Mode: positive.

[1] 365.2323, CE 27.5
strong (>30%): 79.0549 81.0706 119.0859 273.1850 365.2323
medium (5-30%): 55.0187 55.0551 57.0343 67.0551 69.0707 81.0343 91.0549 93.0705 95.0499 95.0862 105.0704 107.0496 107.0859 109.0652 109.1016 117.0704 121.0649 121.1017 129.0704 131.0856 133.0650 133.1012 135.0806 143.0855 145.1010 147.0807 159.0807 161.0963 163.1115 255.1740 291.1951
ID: Composition C21H33O5+; not identified further.
Fragment ions: 55.0187 = C3H3O+; 55.0551 = C4H7+; 57.0343 = C3H5O+; 67.0551 = C5H7+; 69.0707 = C5H9+; 79.0549 = C6H7+; 81.0343 = C5H5O+; 81.0706 = C6H9+; 91.0549 = C7H7+; 93.0705 = C7H9+; 95.0499 = C6H7O+; 95.0862 = C7H11+; 105.0704 = C8H9+; 107.0496 = C7H7O+; 107.0859 = C8H11+; 109.0652 = C7H9O+; 109.1016 = C8H13+; 117.0704 = C9H9+; 119.0859 = C9H11+; 121.0649 = C8H9O+; 121.1017 = C9H13+; 129.0704 = C10H9+; 131.0856 = C10H11+; 133.0650 = C9H9O+; 133.1012 = C10H13+; 135.0806 = C9H11O+; 143.0855 = C11H11+; 145.1010 = C11H13+; 147.0807 = C10H11O+; 159.0807 = C11H11O+; 161.0963 = C11H13O+; 163.1115 = C11H15O+; 255.1740 = C18H23O+ (C3H10O4 lost); 273.1850 = C18H25O2+ (C3H8O3 lost); 365.2323 = C21H33O5+ (precursor)

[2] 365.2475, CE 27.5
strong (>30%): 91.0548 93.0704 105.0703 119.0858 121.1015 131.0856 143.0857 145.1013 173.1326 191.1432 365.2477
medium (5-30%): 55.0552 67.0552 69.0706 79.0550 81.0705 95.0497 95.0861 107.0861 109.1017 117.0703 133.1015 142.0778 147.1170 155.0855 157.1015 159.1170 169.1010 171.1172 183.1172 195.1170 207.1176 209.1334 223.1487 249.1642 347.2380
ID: Composition C25H33O2+; not identified further.
Fragment ions: 55.0552 = C4H7+; 67.0552 = C5H7+; 69.0706 = C5H9+; 79.0550 = C6H7+; 81.0705 = C6H9+; 91.0548 = C7H7+; 93.0704 = C7H9+; 95.0497 = C6H7O+; 95.0861 = C7H11+; 105.0703 = C8H9+; 107.0861 = C8H11+; 109.1017 = C8H13+; 117.0703 = C9H9+; 119.0858 = C9H11+; 121.1015 = C9H13+; 131.0856 = C10H11+; 133.1015 = C10H13+; 142.0778 = C11H10+•; 143.0857 = C11H11+; 145.1013 = C11H13+; 147.1170 = C11H15+; 155.0855 = C12H11+; 157.1015 = C12H13+; 159.1170 = C12H15+; 169.1010 = C13H13+ (C12H20O2 lost); 171.1172 = C13H15+ (C12H18O2 lost); 173.1326 = C13H17+ (C12H16O2 lost); 183.1172 = C14H15+ (C11H18O2 lost); 191.1432 = C13H19O+ (C12H14O lost); 195.1170 = C15H15+ (C10H18O2 lost); 207.1176 = C16H15+ (C9H18O2 lost); 209.1334 = C16H17+ (C9H16O2 lost); 223.1487 = C17H19+ (C8H14O2 lost); 249.1642 = C19H21+ (C6H12O2 lost); 347.2380 = C25H31O+ (H2O lost); 365.2477 = C25H33O2+ (precursor)

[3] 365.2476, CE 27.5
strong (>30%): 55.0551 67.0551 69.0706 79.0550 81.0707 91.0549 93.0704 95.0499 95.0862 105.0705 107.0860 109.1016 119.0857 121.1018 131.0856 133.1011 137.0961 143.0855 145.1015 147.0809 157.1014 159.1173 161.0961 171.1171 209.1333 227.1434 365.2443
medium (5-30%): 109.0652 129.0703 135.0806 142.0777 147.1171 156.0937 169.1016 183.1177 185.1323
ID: Level 3: related to the [M+H-H2O]+ ion of 21,21-O-dihydroophiobolin G, CC(C)=CC=CC(C)C1CCC2(C)CC3C(C)=CC(=O)C3C(CO)=CCC12, with +O -H2 (+13.9793 Da). That gives C25H33O2+. Suggests CH2 oxidized to a carbonyl. The link is tentative.
Fragment ions: 55.0551 = C4H7+; 67.0551 = C5H7+; 69.0706 = C5H9+; 79.0550 = C6H7+; 81.0707 = C6H9+; 91.0549 = C7H7+; 93.0704 = C7H9+; 95.0499 = C6H7O+; 95.0862 = C7H11+; 105.0705 = C8H9+; 107.0860 = C8H11+; 109.0652 = C7H9O+; 109.1016 = C8H13+; 119.0857 = C9H11+; 121.1018 = C9H13+; 129.0703 = C10H9+; 131.0856 = C10H11+; 133.1011 = C10H13+; 135.0806 = C9H11O+; 142.0777 = C11H10+•; 143.0855 = C11H11+; 145.1015 = C11H13+; 147.0809 = C10H11O+; 147.1171 = C11H15+; 156.0937 = C12H12+•; 157.1014 = C12H13+; 159.1173 = C12H15+; 161.0961 = C11H13O+; 169.1016 = C13H13+ (C12H20O2 lost); 171.1171 = C13H15+ (C12H18O2 lost); 183.1177 = C14H15+ (C11H18O2 lost); 185.1323 = C14H17+ (C11H16O2 lost); 209.1333 = C16H17+ (C9H16O2 lost); 365.2443 = C25H33O2+ (precursor)

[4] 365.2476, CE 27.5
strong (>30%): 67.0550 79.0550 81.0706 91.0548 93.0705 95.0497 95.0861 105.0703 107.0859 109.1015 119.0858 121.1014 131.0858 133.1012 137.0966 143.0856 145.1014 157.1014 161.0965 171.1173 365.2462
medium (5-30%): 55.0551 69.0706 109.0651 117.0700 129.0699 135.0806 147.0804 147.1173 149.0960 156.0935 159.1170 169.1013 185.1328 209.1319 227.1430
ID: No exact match. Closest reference: 21,21-O-dihydroophiobolin G, CC(C)=CC=CC(C)C1CCC2(C)CC3C(C)=CC(=O)C3C(CO)=CCC12 ([M+H-H2O]+ 351.2682), shifted by +13.9793 (+O -H2). Ion formula C25H33O2+. Most simply CH2 oxidized to a carbonyl, position undetermined. The formula is firmer than the structure.
Fragment ions: 55.0551 = C4H7+; 67.0550 = C5H7+; 69.0706 = C5H9+; 79.0550 = C6H7+; 81.0706 = C6H9+; 91.0548 = C7H7+; 93.0705 = C7H9+; 95.0497 = C6H7O+; 95.0861 = C7H11+; 105.0703 = C8H9+; 107.0859 = C8H11+; 109.0651 = C7H9O+; 109.1015 = C8H13+; 117.0700 = C9H9+; 119.0858 = C9H11+; 121.1014 = C9H13+; 129.0699 = C10H9+; 131.0858 = C10H11+; 133.1012 = C10H13+; 135.0806 = C9H11O+; 143.0856 = C11H11+; 145.1014 = C11H13+; 147.0804 = C10H11O+; 147.1173 = C11H15+; 149.0960 = C10H13O+; 156.0935 = C12H12+•; 157.1014 = C12H13+; 159.1170 = C12H15+; 161.0965 = C11H13O+; 169.1013 = C13H13+ (C12H20O2 lost); 171.1173 = C13H15+ (C12H18O2 lost); 185.1328 = C14H17+ (C11H16O2 lost); 365.2462 = C25H33O2+ (precursor)

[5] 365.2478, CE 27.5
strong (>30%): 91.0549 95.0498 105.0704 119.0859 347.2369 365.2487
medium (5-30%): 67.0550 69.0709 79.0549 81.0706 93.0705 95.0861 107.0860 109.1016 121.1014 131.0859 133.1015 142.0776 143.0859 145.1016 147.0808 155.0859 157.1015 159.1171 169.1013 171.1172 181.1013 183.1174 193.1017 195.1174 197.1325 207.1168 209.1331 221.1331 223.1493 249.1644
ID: Composition C25H33O2+; not identified further.
Fragment ions: 67.0550 = C5H7+; 69.0709 = C5H9+; 79.0549 = C6H7+; 81.0706 = C6H9+; 91.0549 = C7H7+; 93.0705 = C7H9+; 95.0498 = C6H7O+; 95.0861 = C7H11+; 105.0704 = C8H9+; 107.0860 = C8H11+; 109.1016 = C8H13+; 119.0859 = C9H11+; 121.1014 = C9H13+; 131.0859 = C10H11+; 133.1015 = C10H13+; 142.0776 = C11H10+•; 143.0859 = C11H11+; 145.1016 = C11H13+; 147.0808 = C10H11O+; 155.0859 = C12H11+; 157.1015 = C12H13+; 159.1171 = C12H15+; 169.1013 = C13H13+ (C12H20O2 lost); 171.1172 = C13H15+ (C12H18O2 lost); 181.1013 = C14H13+ (C11H20O2 lost); 183.1174 = C14H15+ (C11H18O2 lost); 193.1017 = C15H13+ (C10H20O2 lost); 195.1174 = C15H15+ (C10H18O2 lost); 197.1325 = C15H17+ (C10H16O2 lost); 207.1168 = C16H15+ (C9H18O2 lost); 209.1331 = C16H17+ (C9H16O2 lost); 221.1331 = C17H17+ (C8H16O2 lost); 223.1493 = C17H19+ (C8H14O2 lost); 249.1644 = C19H21+ (C6H12O2 lost); 347.2369 = C25H31O+ (H2O lost); 365.2487 = C25H33O2+ (precursor)

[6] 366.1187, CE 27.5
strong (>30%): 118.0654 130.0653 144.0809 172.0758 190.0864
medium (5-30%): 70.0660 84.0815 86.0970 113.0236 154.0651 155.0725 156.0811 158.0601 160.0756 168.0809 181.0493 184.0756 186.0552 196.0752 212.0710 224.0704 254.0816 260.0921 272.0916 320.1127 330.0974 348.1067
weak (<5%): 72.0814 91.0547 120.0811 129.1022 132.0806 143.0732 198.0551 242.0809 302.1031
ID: Composition C17H20NO8+; not identified further.
Fragment ions: 70.0660 = C4H8N+; 72.0814 = C4H10N+; 84.0815 = C5H10N+; 86.0970 = C5H12N+; 113.0236 = C5H5O3+; 118.0654 = C8H8N+; 120.0811 = C8H10N+; 130.0653 = C9H8N+; 132.0806 = C9H10N+; 144.0809 = C10H10N+; 154.0651 = C11H8N+; 156.0811 = C11H10N+; 158.0601 = C10H8NO+; 160.0756 = C10H10NO+; 168.0809 = C12H10N+ (C5H10O8 lost); 172.0758 = C11H10NO+ (C6H10O7 lost); 181.0493 = C9H9O4+ (C8H11NO4 lost); 184.0756 = C12H10NO+ (C5H10O7 lost); 186.0552 = C11H8NO2+ (C6H12O6 lost); 190.0864 = C11H12NO2+ (C6H8O6 lost); 196.0752 = C13H10NO+ (C4H10O7 lost); 198.0551 = C12H8NO2+ (C5H12O6 lost); 212.0710 = C13H10NO2+ (C4H10O6 lost); 224.0704 = C14H10NO2+ (C3H10O6 lost); 242.0809 = C14H12NO3+ (C3H8O5 lost); 254.0816 = C15H12NO3+ (C2H8O5 lost); 260.0921 = C14H14NO4+ (C3H6O4 lost); 272.0916 = C15H14NO4+ (C2H6O4 lost); 302.1031 = C16H16NO5+ (CH2O2 + H2O lost); 320.1127 = C16H18NO6+ (CH2O2 lost); 330.0974 = C17H16NO6+ (2 H2O lost)

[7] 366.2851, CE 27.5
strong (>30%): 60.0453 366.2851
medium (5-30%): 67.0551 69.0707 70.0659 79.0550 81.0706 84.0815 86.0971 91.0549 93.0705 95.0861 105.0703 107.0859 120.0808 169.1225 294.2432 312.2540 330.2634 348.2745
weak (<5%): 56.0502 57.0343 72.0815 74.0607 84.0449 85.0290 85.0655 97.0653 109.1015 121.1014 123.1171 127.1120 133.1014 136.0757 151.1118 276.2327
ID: C18H40NO6+; most likely C18H39NO6 as [M+H]+. No structure assigned.
Fragment ions: 56.0502 = C3H6N+; 60.0453 = C2H6NO+; 67.0551 = C5H7+; 69.0707 = C5H9+; 70.0659 = C4H8N+; 72.0815 = C4H10N+; 79.0550 = C6H7+; 81.0706 = C6H9+; 84.0815 = C5H10N+; 85.0655 = C5H9O+; 86.0971 = C5H12N+; 91.0549 = C7H7+; 93.0705 = C7H9+; 95.0861 = C7H11+; 105.0703 = C8H9+; 107.0859 = C8H11+; 109.1015 = C8H13+; 120.0808 = C8H10N+; 133.1014 = C10H13+; 136.0757 = C8H10NO+; 169.1225 = C10H17O2+ (C8H23NO4 lost); 294.2432 = C18H32NO2+ (H8O4 lost); 312.2540 = C18H34NO3+ (3 H2O lost); 348.2745 = C18H38NO5+ (H2O lost); 366.2851 = C18H40NO6+ (precursor)

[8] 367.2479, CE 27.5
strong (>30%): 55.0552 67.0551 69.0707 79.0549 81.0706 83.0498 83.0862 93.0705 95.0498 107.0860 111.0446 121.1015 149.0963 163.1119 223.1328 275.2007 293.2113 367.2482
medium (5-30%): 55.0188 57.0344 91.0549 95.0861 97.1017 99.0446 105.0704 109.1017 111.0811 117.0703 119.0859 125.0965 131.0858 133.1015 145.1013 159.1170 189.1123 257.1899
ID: Composition C21H35O5+; not identified further.
Fragment ions: 55.0188 = C3H3O+; 55.0552 = C4H7+; 57.0344 = C3H5O+; 67.0551 = C5H7+; 69.0707 = C5H9+; 79.0549 = C6H7+; 81.0706 = C6H9+; 83.0498 = C5H7O+; 83.0862 = C6H11+; 91.0549 = C7H7+; 93.0705 = C7H9+; 95.0498 = C6H7O+; 95.0861 = C7H11+; 97.1017 = C7H13+; 99.0446 = C5H7O2+; 105.0704 = C8H9+; 107.0860 = C8H11+; 109.1017 = C8H13+; 111.0446 = C6H7O2+; 111.0811 = C7H11O+; 117.0703 = C9H9+; 119.0859 = C9H11+; 121.1015 = C9H13+; 125.0965 = C8H13O+; 131.0858 = C10H11+; 133.1015 = C10H13+; 145.1013 = C11H13+; 149.0963 = C10H13O+; 159.1170 = C12H15+; 163.1119 = C11H15O+; 189.1123 = C9H17O4+ (C12H18O lost); 223.1328 = C13H19O3+ (C8H16O2 lost); 257.1899 = C18H25O+ (C3H10O4 lost); 275.2007 = C18H27O2+ (C3H8O3 lost); 293.2113 = C18H29O3+ (C3H6O2 lost); 367.2482 = C21H35O5+ (precursor)

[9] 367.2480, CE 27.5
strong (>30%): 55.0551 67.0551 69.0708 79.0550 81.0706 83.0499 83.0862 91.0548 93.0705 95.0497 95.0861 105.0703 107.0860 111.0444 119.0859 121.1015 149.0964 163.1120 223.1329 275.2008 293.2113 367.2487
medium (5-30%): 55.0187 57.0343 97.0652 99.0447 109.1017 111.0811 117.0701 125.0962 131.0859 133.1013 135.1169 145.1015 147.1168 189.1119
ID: Composition C21H35O5+; not identified further.
Fragment ions: 55.0187 = C3H3O+; 55.0551 = C4H7+; 57.0343 = C3H5O+; 67.0551 = C5H7+; 69.0708 = C5H9+; 79.0550 = C6H7+; 81.0706 = C6H9+; 83.0499 = C5H7O+; 83.0862 = C6H11+; 91.0548 = C7H7+; 93.0705 = C7H9+; 95.0497 = C6H7O+; 95.0861 = C7H11+; 97.0652 = C6H9O+; 99.0447 = C5H7O2+; 105.0703 = C8H9+; 107.0860 = C8H11+; 109.1017 = C8H13+; 111.0444 = C6H7O2+; 111.0811 = C7H11O+; 117.0701 = C9H9+; 119.0859 = C9H11+; 121.1015 = C9H13+; 125.0962 = C8H13O+; 131.0859 = C10H11+; 133.1013 = C10H13+; 135.1169 = C10H15+; 145.1015 = C11H13+; 147.1168 = C11H15+; 149.0964 = C10H13O+; 163.1120 = C11H15O+; 189.1119 = C9H17O4+ (C12H18O lost); 223.1329 = C13H19O3+ (C8H16O2 lost); 275.2008 = C18H27O2+ (C3H8O3 lost); 293.2113 = C18H29O3+ (C3H6O2 lost); 367.2487 = C21H35O5+ (precursor)

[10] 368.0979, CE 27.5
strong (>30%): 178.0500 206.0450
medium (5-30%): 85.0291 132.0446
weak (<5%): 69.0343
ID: Composition C16H18NO9+; not identified further.
Fragment ions: 85.0291 = C4H5O2+; 132.0446 = C8H6NO+; 178.0500 = C9H8NO3+ (C7H10O6 lost); 206.0450 = C10H8NO4+ (C6H10O5 lost)

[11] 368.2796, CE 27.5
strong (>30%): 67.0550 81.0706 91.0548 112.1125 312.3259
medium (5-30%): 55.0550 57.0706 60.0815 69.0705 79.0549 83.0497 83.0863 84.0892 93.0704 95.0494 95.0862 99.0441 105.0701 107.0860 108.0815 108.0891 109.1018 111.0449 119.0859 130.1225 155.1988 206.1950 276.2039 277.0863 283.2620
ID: Composition C21H38NO4+; not identified further.
Fragment ions: 55.0550 = C4H7+; 57.0706 = C4H9+; 60.0815 = C3H10N+; 67.0550 = C5H7+; 69.0705 = C5H9+; 79.0549 = C6H7+; 81.0706 = C6H9+; 83.0497 = C5H7O+; 83.0863 = C6H11+; 91.0548 = C7H7+; 93.0704 = C7H9+; 95.0494 = C6H7O+; 95.0862 = C7H11+; 99.0441 = C5H7O2+; 105.0701 = C8H9+; 107.0860 = C8H11+; 108.0815 = C7H10N+; 109.1018 = C8H13+; 111.0449 = C6H7O2+; 112.1125 = C7H14N+; 119.0859 = C9H11+; 130.1225 = C7H16NO+

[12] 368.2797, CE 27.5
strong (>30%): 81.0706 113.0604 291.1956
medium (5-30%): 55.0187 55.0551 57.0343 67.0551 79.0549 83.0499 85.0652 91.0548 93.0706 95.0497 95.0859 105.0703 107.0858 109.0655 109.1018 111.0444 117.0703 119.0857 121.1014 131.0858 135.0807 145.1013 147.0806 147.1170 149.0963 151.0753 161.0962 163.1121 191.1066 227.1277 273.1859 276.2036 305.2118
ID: Composition C21H38NO4+; not identified further.
Fragment ions: 55.0187 = C3H3O+; 55.0551 = C4H7+; 57.0343 = C3H5O+; 67.0551 = C5H7+; 79.0549 = C6H7+; 81.0706 = C6H9+; 83.0499 = C5H7O+; 85.0652 = C5H9O+; 91.0548 = C7H7+; 93.0706 = C7H9+; 95.0497 = C6H7O+; 95.0859 = C7H11+; 105.0703 = C8H9+; 107.0858 = C8H11+; 109.0655 = C7H9O+; 109.1018 = C8H13+; 111.0444 = C6H7O2+; 113.0604 = C6H9O2+; 117.0703 = C9H9+; 119.0857 = C9H11+; 121.1014 = C9H13+; 131.0858 = C10H11+; 135.0807 = C9H11O+; 145.1013 = C11H13+; 147.0806 = C10H11O+; 147.1170 = C11H15+; 149.0963 = C10H13O+; 151.0753 = C9H11O2+; 161.0962 = C11H13O+; 163.1121 = C11H15O+; 191.1066 = C12H15O2+ (C9H23NO2 lost); 227.1277 = C12H19O4+ (C9H19N lost); 273.1859 = C18H25O2+ (C3H13NO2 lost); 291.1956 = C18H27O3+ (C3H11NO lost); 305.2118 = C19H29O3+ (C2H9NO lost)

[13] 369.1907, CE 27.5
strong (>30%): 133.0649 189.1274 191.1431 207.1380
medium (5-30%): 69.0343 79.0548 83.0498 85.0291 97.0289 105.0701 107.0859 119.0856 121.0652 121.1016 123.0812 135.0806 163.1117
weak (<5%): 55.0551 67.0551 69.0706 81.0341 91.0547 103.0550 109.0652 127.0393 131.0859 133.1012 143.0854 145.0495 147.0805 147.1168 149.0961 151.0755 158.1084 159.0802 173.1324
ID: Composition C19H29O7+; not identified further.
Fragment ions: 69.0343 = C4H5O+; 79.0548 = C6H7+; 83.0498 = C5H7O+; 85.0291 = C4H5O2+; 91.0547 = C7H7+; 97.0289 = C5H5O2+; 105.0701 = C8H9+; 107.0859 = C8H11+; 119.0856 = C9H11+; 121.0652 = C8H9O+; 121.1016 = C9H13+; 123.0812 = C8H11O+; 127.0393 = C6H7O3+; 133.0649 = C9H9O+; 133.1012 = C10H13+; 135.0806 = C9H11O+; 147.0805 = C10H11O+; 147.1168 = C11H15+; 163.1117 = C11H15O+; 173.1324 = C13H17+ (C6H12O7 lost); 189.1274 = C13H17O+ (C6H12O6 lost); 191.1431 = C13H19O+ (C6H10O6 lost); 207.1380 = C13H19O2+ (C6H10O5 lost)

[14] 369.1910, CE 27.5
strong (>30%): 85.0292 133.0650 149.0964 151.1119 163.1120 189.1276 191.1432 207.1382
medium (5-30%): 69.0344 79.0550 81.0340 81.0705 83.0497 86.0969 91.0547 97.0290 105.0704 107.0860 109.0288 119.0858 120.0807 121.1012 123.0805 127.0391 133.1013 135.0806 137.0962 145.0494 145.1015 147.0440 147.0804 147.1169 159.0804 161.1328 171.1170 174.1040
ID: Composition C19H29O7+; not identified further.
Fragment ions: 69.0344 = C4H5O+; 79.0550 = C6H7+; 81.0340 = C5H5O+; 81.0705 = C6H9+; 83.0497 = C5H7O+; 85.0292 = C4H5O2+; 91.0547 = C7H7+; 97.0290 = C5H5O2+; 105.0704 = C8H9+; 107.0860 = C8H11+; 109.0288 = C6H5O2+; 119.0858 = C9H11+; 121.1012 = C9H13+; 123.0805 = C8H11O+; 127.0391 = C6H7O3+; 133.0650 = C9H9O+; 133.1013 = C10H13+; 135.0806 = C9H11O+; 137.0962 = C9H13O+; 145.0494 = C6H9O4+; 145.1015 = C11H13+; 147.0440 = C9H7O2+; 147.0804 = C10H11O+; 147.1169 = C11H15+; 149.0964 = C10H13O+; 151.1119 = C10H15O+; 159.0804 = C11H11O+; 161.1328 = C12H17+; 163.1120 = C11H15O+; 171.1170 = C13H15+ (C6H14O7 lost); 174.1040 = C12H14O+•; 189.1276 = C13H17O+ (C6H12O6 lost); 191.1432 = C13H19O+ (C6H10O6 lost); 207.1382 = C13H19O2+ (C6H10O5 lost)

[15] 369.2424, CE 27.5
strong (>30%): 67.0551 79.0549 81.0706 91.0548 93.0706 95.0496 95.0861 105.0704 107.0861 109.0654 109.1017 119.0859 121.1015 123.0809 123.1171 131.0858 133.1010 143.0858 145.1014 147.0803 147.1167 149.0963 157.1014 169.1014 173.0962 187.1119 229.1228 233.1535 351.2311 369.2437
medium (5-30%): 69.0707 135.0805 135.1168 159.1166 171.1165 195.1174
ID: Composition C24H33O3+; not identified further.
Fragment ions: 67.0551 = C5H7+; 69.0707 = C5H9+; 79.0549 = C6H7+; 81.0706 = C6H9+; 91.0548 = C7H7+; 93.0706 = C7H9+; 95.0496 = C6H7O+; 95.0861 = C7H11+; 105.0704 = C8H9+; 107.0861 = C8H11+; 109.0654 = C7H9O+; 109.1017 = C8H13+; 119.0859 = C9H11+; 121.1015 = C9H13+; 123.0809 = C8H11O+; 123.1171 = C9H15+; 131.0858 = C10H11+; 133.1010 = C10H13+; 135.0805 = C9H11O+; 135.1168 = C10H15+; 143.0858 = C11H11+; 145.1014 = C11H13+; 147.0803 = C10H11O+; 147.1167 = C11H15+; 149.0963 = C10H13O+; 157.1014 = C12H13+; 159.1166 = C12H15+; 169.1014 = C13H13+; 171.1165 = C13H15+ (C11H18O3 lost); 173.0962 = C12H13O+ (C12H20O2 lost); 187.1119 = C13H15O+ (C11H18O2 lost); 195.1174 = C15H15+ (C9H18O3 lost); 229.1228 = C15H17O2+ (C9H16O lost); 233.1535 = C15H21O2+ (C9H12O lost); 369.2437 = C24H33O3+ (precursor)

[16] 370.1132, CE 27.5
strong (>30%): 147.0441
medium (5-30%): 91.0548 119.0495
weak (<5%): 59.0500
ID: Ion formula probably C16H20NO9+.
Fragment ions: 91.0548 = C7H7+; 119.0495 = C8H7O+; 147.0441 = C9H7O2+

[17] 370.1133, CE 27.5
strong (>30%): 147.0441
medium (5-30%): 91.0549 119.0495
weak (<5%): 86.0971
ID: Ion formula probably C16H20NO9+.
Fragment ions: 91.0549 = C7H7+; 119.0495 = C8H7O+; 147.0441 = C9H7O2+

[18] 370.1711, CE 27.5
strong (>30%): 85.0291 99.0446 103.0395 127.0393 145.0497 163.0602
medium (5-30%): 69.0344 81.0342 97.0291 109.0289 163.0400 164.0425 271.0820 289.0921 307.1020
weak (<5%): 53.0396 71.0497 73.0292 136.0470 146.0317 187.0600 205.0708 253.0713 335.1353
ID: C14H28NO10+; most likely C14H24O10 as [M+NH4]+. No structure assigned. Class: Saccharolipids.
Fragment ions: 69.0344 = C4H5O+; 81.0342 = C5H5O+; 85.0291 = C4H5O2+; 97.0291 = C5H5O2+; 99.0446 = C5H7O2+; 103.0395 = C4H7O3+; 109.0289 = C6H5O2+; 127.0393 = C6H7O3+; 145.0497 = C6H9O4+; 163.0400 = C9H7O3+; 163.0602 = C6H11O5+; 187.0600 = C8H11O5+ (C6H17NO5 lost); 271.0820 = C12H15O7+ (C2H13NO3 lost); 289.0921 = C12H17O8+ (C2H11NO2 lost)
Structure candidates for C14H24O10 [M+NH4]+, most likely first: 0.23 CCOC1OC(COC(=O)CC(C)(O)CC(=O)O)C(O)C(O)C1O; 0.07 CCOC1OC(CO)C(OC(=O)CC(C)(O)CC(=O)O)C(O)C1O; 0.70 other

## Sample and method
Species named by the depositors: Begonia cucullata
Instrument: Q Exactive
Title: Reference metabolome of Begonia cucullata, several tissues, redundant spectra removed
